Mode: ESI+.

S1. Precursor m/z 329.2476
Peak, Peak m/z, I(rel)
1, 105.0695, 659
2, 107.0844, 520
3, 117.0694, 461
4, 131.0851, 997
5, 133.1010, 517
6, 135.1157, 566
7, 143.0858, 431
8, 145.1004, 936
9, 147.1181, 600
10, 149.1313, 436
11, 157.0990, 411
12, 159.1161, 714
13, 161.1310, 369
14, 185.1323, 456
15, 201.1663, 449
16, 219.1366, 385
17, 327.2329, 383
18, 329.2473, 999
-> The ion is C22H33O2+. Estimated probability 1.00. Retention time: 11.5 min.
Peak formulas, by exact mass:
- 105.0695 C8H9+
- 107.0844 C8H11+
- 117.0694 C9H9+
- 131.0851 C10H11+ (loss of C12H22O2)
- 133.1010 C10H13+ (loss of C12H20O2)
- 135.1157 C10H15+ (loss of C12H18O2)
- 143.0858 C11H11+ (loss of C11H22O2)
- 145.1004 C11H13+ (loss of C11H20O2)
- 149.1313 C11H17+ (loss of C11H16O2)
- 159.1161 C12H15+ (loss of C10H18O2)
- 161.1310 C12H17+ (loss of C10H16O2)
- 185.1323 C14H17+ (loss of C8H16O2)
- 219.1366 C14H19O2+ (loss of C8H14)
- 329.2473 precursor

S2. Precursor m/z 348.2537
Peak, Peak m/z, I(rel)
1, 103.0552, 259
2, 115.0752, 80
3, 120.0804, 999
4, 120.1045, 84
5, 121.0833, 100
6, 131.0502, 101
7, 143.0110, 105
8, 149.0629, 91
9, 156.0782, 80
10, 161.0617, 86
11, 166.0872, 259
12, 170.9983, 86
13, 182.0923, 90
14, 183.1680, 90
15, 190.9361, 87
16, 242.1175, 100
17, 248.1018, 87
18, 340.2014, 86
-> The ion is C21H34NO3+. Estimated probability 0.99. Retention time: 10.1 min.
Peak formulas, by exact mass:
- 115.0752 C6H11O2+
- 120.0804 C8H10N+

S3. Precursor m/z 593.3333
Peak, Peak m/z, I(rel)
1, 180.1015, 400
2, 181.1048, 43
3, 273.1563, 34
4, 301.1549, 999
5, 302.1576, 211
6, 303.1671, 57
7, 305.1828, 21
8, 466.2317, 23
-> The ion is C33H45N4O6+. Estimated probability 1.00. Retention time: 9.7 min.
Peak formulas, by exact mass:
- 180.1015 C10H14NO2+
- 301.1549 C17H21N2O3+

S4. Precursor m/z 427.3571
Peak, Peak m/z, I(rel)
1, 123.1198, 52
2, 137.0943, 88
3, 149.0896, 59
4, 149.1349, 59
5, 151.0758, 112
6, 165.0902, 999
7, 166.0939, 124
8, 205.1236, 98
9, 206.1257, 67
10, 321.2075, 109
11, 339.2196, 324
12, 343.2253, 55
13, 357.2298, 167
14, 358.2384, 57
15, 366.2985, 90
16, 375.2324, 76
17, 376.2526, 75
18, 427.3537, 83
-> The ion is C29H47O2+. Estimated probability 0.94. Retention time: 10.2 min.
Structure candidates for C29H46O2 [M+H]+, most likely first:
- CC(C)=CCCC(C)=CCCC(C)CCCC1(C)CCc2c(C)c(O)c(C)c(C)c2O1 0.11
- Cc1c(C)c2c(c(C)c1O)CCC(C)(CCCC(C)CC=CC(C)C=CCC(C)C)O2 0.06
- CC(C)=CCCC(C)CCCC(C)=CCCC1(C)CCc2c(C)c(O)c(C)c(C)c2O1 (in silico) 0.04
- other 0.79
Peak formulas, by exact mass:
- 151.0758 C9H11O2+
- 165.0902 C10H13O2+
- 427.3537 precursor

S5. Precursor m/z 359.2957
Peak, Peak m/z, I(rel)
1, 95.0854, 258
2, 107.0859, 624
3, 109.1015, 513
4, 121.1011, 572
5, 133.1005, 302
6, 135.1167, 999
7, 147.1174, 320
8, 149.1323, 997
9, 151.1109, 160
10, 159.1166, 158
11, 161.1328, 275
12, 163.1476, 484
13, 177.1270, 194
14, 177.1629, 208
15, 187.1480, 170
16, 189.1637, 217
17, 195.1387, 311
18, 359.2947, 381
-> The ion is C24H39O2+. Estimated probability 1.00. Retention time: 9.9 min.
Peak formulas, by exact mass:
- 95.0854 C7H11+
- 107.0859 C8H11+
- 109.1015 C8H13+
- 121.1011 C9H13+
- 133.1005 C10H13+
- 135.1167 C10H15+
- 149.1323 C11H17+
- 151.1109 C10H15O+
- 159.1166 C12H15+
- 161.1328 C12H17+ (loss of C12H22O2)
- 163.1476 C12H19+ (loss of C12H20O2)
- 177.1270 C12H17O+ (loss of C12H22O)
- 177.1629 C13H21+ (loss of C11H18O2)
- 187.1480 C14H19+ (loss of C10H20O2)
- 189.1637 C14H21+ (loss of C10H18O2)
- 359.2947 precursor

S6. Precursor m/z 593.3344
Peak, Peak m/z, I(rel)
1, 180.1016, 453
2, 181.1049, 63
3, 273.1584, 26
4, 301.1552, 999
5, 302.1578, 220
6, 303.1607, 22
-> The ion is C33H45N4O6+. Estimated probability 1.00. Retention time: 9.7 min.
Peak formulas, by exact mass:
- 180.1016 C10H14NO2+
- 301.1552 C17H21N2O3+

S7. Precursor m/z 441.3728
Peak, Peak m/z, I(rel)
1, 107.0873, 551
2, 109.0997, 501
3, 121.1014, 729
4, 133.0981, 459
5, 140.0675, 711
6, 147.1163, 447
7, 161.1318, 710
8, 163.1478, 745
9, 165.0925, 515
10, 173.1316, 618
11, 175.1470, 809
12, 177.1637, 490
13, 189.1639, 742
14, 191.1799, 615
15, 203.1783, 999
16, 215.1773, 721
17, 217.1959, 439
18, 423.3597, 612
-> The ion is C30H49O2+. Estimated probability 1.00. Retention time: 10.4 min.
Peak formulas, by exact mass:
- 121.1014 C9H13+
- 147.1163 C11H15+
- 161.1318 C12H17+
- 163.1478 C12H19+
- 173.1316 C13H17+
- 175.1470 C13H19+
- 177.1637 C13H21+
- 189.1639 C14H21+
- 203.1783 C15H23+
- 423.3597 C30H47O+ (loss of H2O)

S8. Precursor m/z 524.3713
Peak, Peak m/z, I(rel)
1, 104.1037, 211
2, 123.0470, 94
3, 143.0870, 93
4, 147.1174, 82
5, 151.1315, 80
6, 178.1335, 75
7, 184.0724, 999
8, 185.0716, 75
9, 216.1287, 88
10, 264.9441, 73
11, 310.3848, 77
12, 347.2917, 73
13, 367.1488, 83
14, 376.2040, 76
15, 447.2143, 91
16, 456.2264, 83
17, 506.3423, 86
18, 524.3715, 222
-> The ion is C26H55NO7P+. Class: Glycerophospholipids. Estimated probability 0.99. Retention time: 10.2 min.
Peak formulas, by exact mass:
- 184.0724 C5H15NO4P+
- 347.2917 C23H39O2+ (loss of C3H16NO5P)
- 524.3715 precursor

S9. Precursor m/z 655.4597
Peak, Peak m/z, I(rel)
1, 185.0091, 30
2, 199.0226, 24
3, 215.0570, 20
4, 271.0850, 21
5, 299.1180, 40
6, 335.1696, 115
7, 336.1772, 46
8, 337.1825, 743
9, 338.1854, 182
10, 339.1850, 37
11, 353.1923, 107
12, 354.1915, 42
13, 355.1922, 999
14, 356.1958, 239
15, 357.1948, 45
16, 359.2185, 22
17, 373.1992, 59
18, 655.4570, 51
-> No annotation. Retention time: 10.3 min.

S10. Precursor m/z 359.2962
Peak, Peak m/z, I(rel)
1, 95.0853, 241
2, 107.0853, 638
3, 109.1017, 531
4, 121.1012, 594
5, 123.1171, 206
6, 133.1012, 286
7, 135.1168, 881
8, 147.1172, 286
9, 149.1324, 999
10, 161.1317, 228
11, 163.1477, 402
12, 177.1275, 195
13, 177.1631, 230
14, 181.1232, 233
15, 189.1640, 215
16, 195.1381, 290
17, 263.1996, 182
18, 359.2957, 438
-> The ion is C24H39O2+. Class: Steroids and steroid derivatives. Estimated probability 1.00. Retention time: 9.9 min.
Peak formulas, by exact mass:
- 95.0853 C7H11+
- 107.0853 C8H11+
- 109.1017 C8H13+
- 121.1012 C9H13+
- 123.1171 C9H15+
- 133.1012 C10H13+
- 135.1168 C10H15+
- 147.1172 C11H15+
- 149.1324 C11H17+
- 161.1317 C12H17+ (loss of C12H22O2)
- 163.1477 C12H19+ (loss of C12H20O2)
- 177.1275 C12H17O+ (loss of C12H22O)
- 177.1631 C13H21+ (loss of C11H18O2)
- 189.1640 C14H21+ (loss of C10H18O2)
- 195.1381 C12H19O2+ (loss of C12H20)
- 263.1996 C17H27O2+ (loss of C7H12)
- 359.2957 precursor

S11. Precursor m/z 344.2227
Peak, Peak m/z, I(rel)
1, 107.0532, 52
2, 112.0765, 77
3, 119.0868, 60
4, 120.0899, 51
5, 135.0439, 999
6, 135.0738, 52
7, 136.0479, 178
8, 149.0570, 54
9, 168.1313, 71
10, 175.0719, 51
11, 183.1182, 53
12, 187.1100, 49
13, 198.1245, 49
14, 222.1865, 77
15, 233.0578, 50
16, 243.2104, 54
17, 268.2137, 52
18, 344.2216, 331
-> The ion is C21H30NO3+. Class: Benzodioxoles. Estimated probability 0.95. Retention time: 9.8 min.
Peak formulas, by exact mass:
- 135.0439 C8H7O2+
- 243.2104 C18H27+ (loss of C3H3NO3)
- 344.2216 precursor

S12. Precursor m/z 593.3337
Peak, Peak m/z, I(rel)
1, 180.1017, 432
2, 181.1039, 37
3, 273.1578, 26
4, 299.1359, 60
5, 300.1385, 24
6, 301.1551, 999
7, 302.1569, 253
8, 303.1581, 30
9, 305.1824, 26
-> The ion is C33H45N4O6+. Class: Tetrapyrroles and derivatives. Estimated probability 1.00. Retention time: 9.5 min.
Peak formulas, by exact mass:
- 180.1017 C10H14NO2+
- 301.1551 C17H21N2O3+

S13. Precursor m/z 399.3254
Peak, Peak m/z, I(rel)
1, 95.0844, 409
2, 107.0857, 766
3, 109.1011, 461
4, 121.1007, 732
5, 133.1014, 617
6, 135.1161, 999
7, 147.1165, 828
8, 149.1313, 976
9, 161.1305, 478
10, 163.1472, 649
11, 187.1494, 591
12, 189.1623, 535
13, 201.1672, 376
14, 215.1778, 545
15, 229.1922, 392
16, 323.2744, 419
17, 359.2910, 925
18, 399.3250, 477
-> The ion is C27H43O2+. Estimated probability 1.00. Retention time: 10.0 min.
Peak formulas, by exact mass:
- 95.0844 C7H11+
- 107.0857 C8H11+
- 109.1011 C8H13+
- 121.1007 C9H13+
- 133.1014 C10H13+
- 135.1161 C10H15+
- 147.1165 C11H15+
- 149.1313 C11H17+
- 163.1472 C12H19+
- 189.1623 C14H21+
- 215.1778 C16H23+ (loss of C11H20O2)
- 399.3250 precursor

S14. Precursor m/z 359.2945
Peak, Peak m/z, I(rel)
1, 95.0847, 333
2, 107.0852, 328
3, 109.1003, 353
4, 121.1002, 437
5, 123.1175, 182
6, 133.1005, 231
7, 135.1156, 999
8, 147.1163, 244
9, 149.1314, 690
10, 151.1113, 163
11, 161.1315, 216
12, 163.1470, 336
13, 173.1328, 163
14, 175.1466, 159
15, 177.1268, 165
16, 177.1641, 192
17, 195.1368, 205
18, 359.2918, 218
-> [M+H-H2O]+, C24H40O3, C1C(O)CCC2(C)C1CCC1C2CCC2(C)C(C(C)CCC(=O)O)CCC12, Lithocholic acid [level 2]. Retention time: 9.7 min.
Peak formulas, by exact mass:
- 95.0847 C7H11+
- 107.0852 C8H11+
- 109.1003 C8H13+
- 121.1002 C9H13+
- 133.1005 C10H13+
- 135.1156 C10H15+
- 147.1163 C11H15+
- 149.1314 C11H17+
- 151.1113 C10H15O+
- 161.1315 C12H17+ (loss of C12H22O2)
- 163.1470 C12H19+ (loss of C12H20O2)
- 173.1328 C13H17+ (loss of C11H22O2)
- 175.1466 C13H19+ (loss of C11H20O2)
- 177.1268 C12H17O+ (loss of C12H22O)
- 177.1641 C13H21+ (loss of C11H18O2)
- 195.1368 C12H19O2+ (loss of C12H20)
- 359.2918 precursor

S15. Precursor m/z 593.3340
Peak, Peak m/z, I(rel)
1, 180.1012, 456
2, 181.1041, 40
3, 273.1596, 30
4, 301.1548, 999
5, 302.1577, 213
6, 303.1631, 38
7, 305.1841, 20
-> The ion is C33H45N4O6+. Class: Tetrapyrroles and derivatives. Estimated probability 1.00. Retention time: 9.7 min.
Peak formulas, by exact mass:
- 180.1012 C10H14NO2+
- 301.1548 C17H21N2O3+

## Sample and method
The study covers: Homo sapiens, Rattus norvegicus
Acquired on: maXis
Preparation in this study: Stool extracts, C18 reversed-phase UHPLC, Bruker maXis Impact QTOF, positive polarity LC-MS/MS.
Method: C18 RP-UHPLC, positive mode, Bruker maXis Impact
Material: stool
Title: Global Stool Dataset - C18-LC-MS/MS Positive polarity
Tags: Stool
